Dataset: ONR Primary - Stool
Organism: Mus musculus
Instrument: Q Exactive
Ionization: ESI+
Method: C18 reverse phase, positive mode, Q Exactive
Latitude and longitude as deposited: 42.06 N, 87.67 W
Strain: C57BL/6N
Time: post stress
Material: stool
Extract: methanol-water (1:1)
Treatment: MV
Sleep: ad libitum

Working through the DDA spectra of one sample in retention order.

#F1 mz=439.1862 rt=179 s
201.054 100 C12H9O3+
439.186 83 C24H27N2O6+ (precursor)
256.060 72 C14H10NO4+
323.091 48 C19H15O5+
72.081 34 C4H10N+
422.159 34 C24H24NO6+ (NH3 lost)
298.107 30 C17H16NO4+
84.081 13 C5H10N+
70.065 10 C4H8N+
291.064 9 C18H11O4+
ID: Best ion formula, uncertain: C24H27N2O6+.

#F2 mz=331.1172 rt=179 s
149.060 100 C9H9O2+
123.044 16 C7H7O2+
313.107 14 C18H17O5+ (H2O lost)
295.096 11 C18H15O4+ (2 H2O lost)
165.055 11 C9H9O3+
161.060 5 C10H9O2+
ID: Ion C18H19O6+, likely [M+H]+ of C18H18O6; structure open.
Candidates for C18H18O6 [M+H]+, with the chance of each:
- 3,4-bis[(3,4-dihydroxyphenyl)methyl]oxolan-2-one, O=C1OCC(Cc2ccc(O)c(O)c2)C1Cc1ccc(O)c(O)c1, p=13%
- O=C1OCC(Cc2cc(O)cc(O)c2)C1Cc1cc(O)cc(O)c1 (in silico), p=6%
- other, p=81%

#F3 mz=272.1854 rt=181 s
254.175 100 C14H24NO3+ (H2O lost)
236.165 40 C14H22NO2+ (2 H2O lost)
62.060 37 C2H8NO+
272.189 35
148.076 27 C9H10NO+
84.081 21 C5H10N+
235.144 17
147.117 17 C11H15+
253.156 16
91.054 15 C7H7+
ID: Composition C14H26NO4+; not identified further.

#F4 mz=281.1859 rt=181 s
217.170 100 C14H21N2+ (CH2O2 + H2O lost)
84.081 93 C5H10N+
235.180 72 C14H23N2O+ (CH2O2 lost)
281.186 33 C15H25N2O3+ (precursor)
82.065 21 C5H8N+
152.107 7 C9H14NO+
218.173 6
190.159 5 C13H20N+ (C2H5NO3 lost)
236.184 4
ID: Best ion formula, uncertain: C15H25N2O3+.

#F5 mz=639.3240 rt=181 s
116.071 100 C5H10NO2+
263.139 85 C14H19N2O3+
120.081 56 C8H10N+
295.165 44 C15H23N2O4+
236.113 39 C9H18NO6+
265.154 36 C14H21N2O3+
251.139 33 C13H19N2O3+
313.176 32 C15H25N2O5+
86.096 29 C5H12N+
323.160 28 C16H23N2O5+
ID: Ion C30H47N4O11+, likely [M+H]+ of C30H46N4O11; structure open.
Candidates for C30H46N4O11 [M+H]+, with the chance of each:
- CC(C)CC(NC(=O)C(NCC(=O)C(O)C(O)C(O)CO)C(C)O)C(=O)NC(Cc1ccccc1)C(=O)N1CCCC1C(=O)O (in silico), p=18%
- other, p=82%

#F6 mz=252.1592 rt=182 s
252.159 100 C14H22NO3+ (precursor)
206.154 73 C13H20NO+ (CH2O2 lost)
234.149 66 C14H20NO2+ (H2O lost)
81.070 6 C6H9+
93.070 4 C7H9+
109.065 4 C7H9O+
84.081 4 C5H10N+
95.085 4 C7H11+
207.157 4
107.085 3 C8H11+
ID: Composition C14H22NO3+; not identified further.

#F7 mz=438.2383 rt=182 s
204.102 100 C12H14NO2+
147.044 97 C9H7O2+
292.201 61 C16H26N3O2+
438.240 45 C25H32N3O4+ (precursor)
84.081 37
72.081 25 C4H10N+
275.174 19
308.221 18
392.279 18
130.086 12
ID: C25H31N3O4, [M+H]+: Dicoumaroyl Spermidine or an isomer (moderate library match). O=C(C=Cc1ccc(O)cc1)NCCCCNCCCNC(=O)C=Cc1ccc(O)cc1

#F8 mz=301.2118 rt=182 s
84.081 100 C5H10N+
237.196 61 C14H25N2O+ (CH2O2 + H2O lost)
301.212 60 C15H29N2O4+ (precursor)
255.206 38 C14H27N2O2+ (CH2O2 lost)
130.086 15 C6H12NO2+
121.065 15 C8H9O+
81.070 8 C6H9+
220.169 7 C14H22NO+ (CH7NO3 lost)
192.174 7 C13H22N+
107.049 6 C7H7O+
ID: Ion C15H29N2O4+, likely [M+H]+ of C15H28N2O4; structure open. Class: Carboxylic acids and derivatives.
Candidates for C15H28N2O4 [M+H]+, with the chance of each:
- 6-amino-2-(9-oxononanoylamino)hexanoic acid, NCCCCC(NC(=O)CCCCCCCC=O)C(=O)O, p=8%
- 6-amino-2-(8-oxononanoylamino)hexanoic acid, CC(=O)CCCCCCC(=O)NC(CCCCN)C(=O)O, p=4%
- other, p=88%

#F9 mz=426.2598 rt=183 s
426.259 100 C21H36N3O6+ (precursor)
110.071 56 C5H8N3+
380.254 24 C20H34N3O4+ (CH2O2 lost)
156.077 22 C6H10N3O2+
84.081 10 C5H10N+
95.060 8 C5H7N2+
70.065 6 C4H8N+
112.087 5 C5H10N3+
83.061 4 C4H7N2+
86.096 3 C5H12N+
ID: Formula only (level 4): C21H35N3O6, [M+H]+.

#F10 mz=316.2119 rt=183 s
270.206 100 C15H28NO3+ (CH2O2 lost)
316.211 34 C16H30NO5+ (precursor)
252.196 27 C15H26NO2+ (CH2O2 + H2O lost)
184.133 14 C10H18NO2+
84.081 10 C5H10N+
297.227 7
69.070 6 C5H9+
86.097 6 C5H12N+
81.070 5 C6H9+
121.065 5 C8H9O+
ID: Ion C16H30NO5+, likely [M+H]+ of C16H29NO5; structure open.

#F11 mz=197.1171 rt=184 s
71.013 100 C3H3O2+
153.091 40 C9H13O2+ (C2H4O lost)
67.055 30 C5H7+
127.112 26 C8H15O+ (C3H2O2 lost)
107.086 25 C8H11+ (C3H6O3 lost)
109.101 24 C8H13+ (C3H4O3 lost)
91.054 23 C7H7+
133.101 19 C10H13+ (CH2O2 + H2O lost)
79.054 17 C6H7+
81.070 16 C6H9+
ID: Composition C11H17O3+; not identified further.

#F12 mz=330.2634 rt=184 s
330.263 100 C18H36NO4+ (precursor)
312.253 25 C18H34NO3+ (H2O lost)
294.242 23 C18H32NO2+ (2 H2O lost)
130.123 6 C7H16NO+
84.081 6 C5H10N+
149.060 5 C9H9O2+
86.096 4 C5H12N+
268.227 4 C16H30NO2+ (C2H6O2 lost)
95.085 4 C7H11+
81.070 3 C6H9+
ID: Ion C18H36NO4+, likely [M+H]+ of C18H35NO4; structure open.
Candidates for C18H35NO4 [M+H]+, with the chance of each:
- CC1NC(CCCCCCCCCC(O)CC(=O)O)CCC1O, p=6%
- CC(O)C1CCC(CCCCCCCCCC(O)CC(=O)O)N1, p=4%
- other, p=90%

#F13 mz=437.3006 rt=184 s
437.301 100 C24H41N2O5+ (precursor)
392.280 41 C23H38NO4+ (CH3NO lost)
308.222 11 C18H30NO3+
84.081 10 C5H10N+
86.097 4 C5H12N+
290.212 4 C18H28NO2+
393.278 3
72.081 2 C4H10N+
130.086 2 C6H12NO2+
70.066 2 C4H8N+
ID: Best formula C24H40N2O5 as [M+H]+; not identified further.

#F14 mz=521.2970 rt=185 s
118.086 100 C5H12NO2+
231.170 66 C11H23N2O3+
116.071 34 C5H10NO2+
259.165 31 C12H23N2O4+
263.139 29 C14H19N2O3+
100.076 21 C5H10NO+
120.081 15 C8H10N+
406.235 11 C21H32N3O5+
86.096 6 C5H12N+
70.065 6 C4H8N+
ID: Ion C26H41N4O7+, likely [M+H]+ of C26H40N4O7; structure open.

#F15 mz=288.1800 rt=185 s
270.170 100 C14H24NO4+ (H2O lost)
191.106 44 C12H15O2+ (C2H11NO3 lost)
164.071 39
227.128 39 C12H19O4+ (C2H7NO lost)
181.122 38 C11H17O2+
288.178 36 C14H26NO5+ (precursor)
252.160 35 C14H22NO3+ (2 H2O lost)
163.112 32 C11H15O+
62.060 29 C2H8NO+
111.044 29 C6H7O2+
ID: Ion C14H26NO5+, likely [M+H]+ of C14H25NO5; structure open.
Candidates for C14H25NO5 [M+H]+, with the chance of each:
- O=C(O)CCCCCCCC(=O)CCC(=O)NCCO, p=31%
- other, p=69%

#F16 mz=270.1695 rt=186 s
270.170 100 C14H24NO4+ (precursor)
252.159 95 C14H22NO3+ (H2O lost)
84.081 43 C5H10N+
112.112 28 C7H14N+
86.097 10 C5H12N+
156.102 10 C8H14NO2+
173.128 10
234.149 8 C14H20NO2+ (2 H2O lost)
253.166 7
110.096 7 C7H12N+
ID: Composition C14H24NO4+; not identified further. Possibly an in-source product of F15.

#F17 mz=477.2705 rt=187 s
187.144 100 C9H19N2O2+
116.071 75 C5H10NO2+
120.081 64 C8H10N+
263.139 63 C14H19N2O3+
215.139 50 C10H19N2O3+
86.096 11 C5H12N+
101.071 10 C4H9N2O+
70.065 9 C4H8N+
362.207 7 C19H28N3O4+
142.122 4 C8H16NO+
ID: Ion C24H37N4O6+, likely [M+H]+ of C24H36N4O6; structure open.
Candidates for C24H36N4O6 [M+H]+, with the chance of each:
- CCC(C)C(NC(=O)C(N)C(C)O)C(=O)NC(Cc1ccccc1)C(=O)N1CCCC1C(=O)O (in silico), p=19%
- CC(C)CC(NC(=O)C(N)C(C)O)C(=O)NC(Cc1ccccc1)C(=O)N1CCCC1C(=O)O (in silico), p=3%
- other, p=78%

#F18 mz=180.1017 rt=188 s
180.102 100 C10H14NO2+ (precursor)
138.091 17 C8H12NO+ (C2H2O lost)
120.081 16 C8H10N+ (C2H4O2 lost)
121.089 10 C8H11N+•
162.091 7 C10H12NO+ (H2O lost)
121.101 4 C9H13+ (CHNO2 lost)
134.096 4 C9H12N+ (CH2O2 lost)
56.965 4
133.101 4
119.085 3 C9H11+ (CH3NO2 lost)
ID: Composition C10H14NO2+; not identified further.

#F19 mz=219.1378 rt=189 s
219.138 100 C14H19O2+ (precursor)
173.132 61 C13H17+ (CH2O2 lost)
159.117 47 C12H15+ (C2H4O2 lost)
201.128 29 C14H17O+ (H2O lost)
131.086 27 C10H11+ (C4H8O2 lost)
145.101 24 C11H13+ (C3H6O2 lost)
81.070 19 C6H9+
117.070 17 C9H9+
93.070 16 C7H9+
105.070 15 C8H9+
ID: Composition C14H19O2+; not identified further.

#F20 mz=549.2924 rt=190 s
146.081 100 C6H12NO3+
116.071 67 C5H10NO2+
263.139 57 C14H19N2O3+
259.165 54 C12H23N2O4+
287.159 38 C13H23N2O5+
120.081 36 C8H10N+
100.075 28 C5H10NO+
86.096 23 C5H12N+
110.071 12 C5H8N3+
70.065 9 C4H8N+
ID: Ion C27H41N4O8+, likely [M+H]+ of C27H40N4O8; structure open.

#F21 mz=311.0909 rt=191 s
247.075 100 C17H11O2+ (CH2O2 + H2O lost)
311.091 77 C18H15O5+ (precursor)
265.085 15 C17H13O3+ (CH2O2 lost)
211.075 9 C14H11O2+
248.078 8
107.049 6 C7H7O+
237.091 4 C16H13O2+ (C2H2O3 lost)
219.081 4 C16H11O+ (C2H4O4 lost)
ID: Composition C18H15O5+; not identified further.

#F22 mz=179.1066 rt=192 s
161.096 100 C11H13O+ (H2O lost)
133.101 67 C10H13+ (CH2O2 lost)
179.107 62 C11H15O2+ (precursor)
91.054 31 C7H7+ (C4H8O2 lost)
119.085 27 C9H11+ (C2H4O2 lost)
143.085 26 C11H11+ (2 H2O lost)
105.070 21 C8H9+ (C3H6O2 lost)
95.049 12 C6H7O+ (C5H8O lost)
151.112 12 C10H15O+ (CO lost)
67.055 10 C5H7+
ID: Composition C11H15O2+; not identified further.

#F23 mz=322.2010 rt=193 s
322.201 100 C18H28NO4+ (precursor)
276.195 16 C17H26NO2+ (CH2O2 lost)
304.191 13 C18H26NO3+ (H2O lost)
258.185 3 C17H24NO+ (CH2O2 + H2O lost)
277.200 2
84.081 2 C5H10N+
134.096 2 C9H12N+
81.070 1 C6H9+
286.154 1
93.070 1 C7H9+
ID: Composition C18H28NO4+; not identified further.

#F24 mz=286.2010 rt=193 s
240.196 100 C14H26NO2+ (CH2O2 lost)
286.201 33 C15H28NO4+ (precursor)
222.185 10 C14H24NO+ (CH2O2 + H2O lost)
84.081 9 C5H10N+
241.198 6
95.086 5 C7H11+
173.097 4 C12H13O+
81.070 4 C6H9+
ID: Composition C15H28NO4+; not identified further.

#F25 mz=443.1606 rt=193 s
345.184 100 C16H29N2O4S+ (H3PO4 lost)
261.126 47 C11H21N2O3S+
159.059 20 C6H11N2OS+
84.081 16 C5H10N+
142.086 15 C7H12NO2+
57.070 12 C4H9+
85.065 11 C5H9O+
184.098 10
243.117 9 C11H19N2O2S+
70.066 9 C4H8N+
ID: Ion C16H32N2O8PS+, likely [M+H]+ of C16H31N2O8PS; structure open. Class: Carboxylic acids and derivatives.

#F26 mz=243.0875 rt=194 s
243.087 100 C12H11N4O2+ (precursor)
172.087 18 C10H10N3+ (C2HNO2 lost)
216.077 18 C11H10N3O2+ (HCN lost)
200.082 4 C11H10N3O+ (HNCO lost)
197.132 2
198.066 2 C11H8N3O+ (CH3NO lost)
225.164 2
110.071 1
67.054 1
105.070 1
ID: C12H10N4O2, [M+H]+: lumichrome or an isomer (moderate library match). [nH]1c(=O)[nH]c(=O)c2nc3cc(C)c(C)cc3nc12

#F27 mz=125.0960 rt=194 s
125.096 100 C8H13O+ (precursor)
55.055 64 C4H7+ (C4H6O lost)
81.070 41 C6H9+ (C2H4O lost)
97.101 36 C7H13+ (CO lost)
79.054 22 C6H7+ (C2H6O lost)
107.085 21 C8H11+ (H2O lost)
69.070 19 C5H9+ (C3H4O lost)
67.055 14 C5H7+ (C3H6O lost)
84.960 13
83.049 13 C5H7O+ (C3H6 lost)
ID: Composition C8H13O+; not identified further.

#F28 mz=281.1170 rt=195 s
281.117 100 C18H17O3+ (precursor)
107.049 87 C7H7O+
187.075 35 C12H11O2+ (C6H6O lost)
263.106 34 C18H15O2+ (H2O lost)
133.065 27 C9H9O+
161.060 22 C10H9O2+
145.065 19 C10H9O+
239.106 11 C16H15O2+ (C2H2O lost)
159.080 4 C11H11O+
235.112 4 C17H15O+ (CH2O2 lost)
ID: Composition C18H17O3+; not identified further.

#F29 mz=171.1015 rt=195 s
55.055 100 C4H7+
97.101 97 C7H13+ (C2H2O3 lost)
89.071 65
83.086 59 C6H11+ (C3H4O3 lost)
143.086 51
72.045 49
148.977 37
107.086 34 C8H11+ (CH2O2 + H2O lost)
79.054 30 C6H7+ (C3H8O3 lost)
129.070 28
ID: Composition C9H15O3+; not identified further. Class: Lactones.

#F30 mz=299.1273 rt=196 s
281.117 100 C18H17O3+ (H2O lost)
263.106 94 C18H15O2+ (2 H2O lost)
107.049 87 C7H7O+
133.065 40 C9H9O+
187.075 34 C12H11O2+
161.060 29 C10H9O2+
145.065 21 C10H9O+
239.107 16 C16H15O2+ (C2H4O2 lost)
299.128 16 C18H19O4+ (precursor)
235.112 9 C17H15O+ (CH2O2 + H2O lost)
ID: Level 3: C18H18O4 | [M+H]+ | Enterolactone or isomer | O=C1OCC(Cc2cccc(O)c2)C1Cc1cccc(O)c1

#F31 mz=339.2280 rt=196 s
339.229 100 C18H31N2O4+ (precursor)
276.195 82 C17H26NO2+ (CH5NO2 lost)
84.081 39 C5H10N+
321.217 20 C18H29N2O3+ (H2O lost)
258.185 16 C17H24NO+ (CH7NO3 lost)
130.086 12 C6H12NO2+
275.211 12 C17H27N2O+ (CH2O2 + H2O lost)
210.149 12 C12H20NO2+
192.138 8 C12H18NO+
277.199 7
ID: Best ion formula, uncertain: C18H31N2O4+. Another ion of the same compound would help confirm this.

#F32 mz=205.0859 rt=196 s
145.065 100 C10H9O+ (C2H4O2 lost)
205.086 33 C12H13O3+ (precursor)
187.075 25 C12H11O2+ (H2O lost)
159.081 18 C11H11O+ (CH2O2 lost)
131.085 10 C10H11+ (C2H2O3 lost)
145.101 9
159.116 5
117.070 5 C9H9+ (C3H4O3 lost)
ID: Composition C12H13O3+; not identified further.

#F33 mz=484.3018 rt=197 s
484.302 100 C24H42N3O7+ (precursor)
110.071 68 C5H8N3+
156.077 49 C6H10N3O2+
84.081 14
354.204 10
438.297 8 C23H40N3O5+ (CH2O2 lost)
95.061 8 C5H7N2+
95.086 7 C7H11+
344.114 6
326.103 6
ID: Level 3: related to the [M+H]+ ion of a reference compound, CCCCCCCCCCCC(=O)NC(Cc1c[nH]cn1)C(=O)O, with +C6H10O4 (+146.0579 Da). Formula C24H41N3O7, [M+H]+. The formula is firmer than the structure.

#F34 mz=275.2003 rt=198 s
275.202 100 C18H27O2+ (precursor)
81.070 28 C6H9+
105.070 27 C8H9+
119.086 26 C9H11+
147.117 26 C11H15+
133.101 23 C10H13+
95.085 21 C7H11+
91.054 20 C7H7+
93.070 18 C7H9+
107.086 17 C8H11+
ID: FA 18:4;O, C18H28O3, [M+H-H2O]+ (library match).

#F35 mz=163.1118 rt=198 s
163.112 100 C11H15O+ (precursor)
135.117 33 C10H15+ (CO lost)
136.076 32
93.070 29 C7H9+ (C4H6O lost)
107.085 25 C8H11+ (C3H4O lost)
119.086 23 C9H11+ (C2H4O lost)
79.054 22 C6H7+ (C5H8O lost)
145.101 22 C11H13+ (H2O lost)
121.101 14 C9H13+ (C2H2O lost)
81.070 10 C6H9+ (C5H6O lost)
ID: Composition C11H15O+; not identified further.

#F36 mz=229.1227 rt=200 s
147.117 100 C11H15+ (C4H2O2 lost)
165.128 41
229.122 39 C15H17O2+ (precursor)
81.070 30 C6H9+
157.101 23 C12H13+ (C3H4O2 lost)
105.070 22 C8H9+
175.112 22 C12H15O+ (C3H2O lost)
119.086 20 C9H11+
123.117 20
91.054 18 C7H7+
ID: Level 4: C15H17O2+.

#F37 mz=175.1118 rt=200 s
175.112 100 C12H15O+ (precursor)
157.101 34 C12H13+ (H2O lost)
119.086 14 C9H11+ (C3H4O lost)
147.117 13 C11H15+ (CO lost)
91.054 12 C7H7+ (C5H8O lost)
129.070 11 C10H9+ (C2H6O lost)
105.070 8 C8H9+ (C4H6O lost)
131.086 8 C10H11+ (C2H4O lost)
133.101 8 C10H13+ (C2H2O lost)
67.055 6 C5H7+
ID: Composition C12H15O+; not identified further. May be an in-source fragment. Co-elutes with F36, which gives this ion as a fragment: possibly formed in the source.

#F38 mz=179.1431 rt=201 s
179.143 100 C12H19O+ (precursor)
161.133 52 C12H17+ (H2O lost)
119.086 29 C9H11+ (C3H8O lost)
81.070 28 C6H9+ (C6H10O lost)
133.101 25 C10H13+ (C2H6O lost)
95.086 24 C7H11+ (C5H8O lost)
105.070 19 C8H9+ (C4H10O lost)
135.117 16 C10H15+ (C2H4O lost)
93.070 15 C7H9+ (C5H10O lost)
97.065 14 C6H9O+ (C6H10 lost)
ID: Precursor ion composition C12H19O+; no structure assigned.
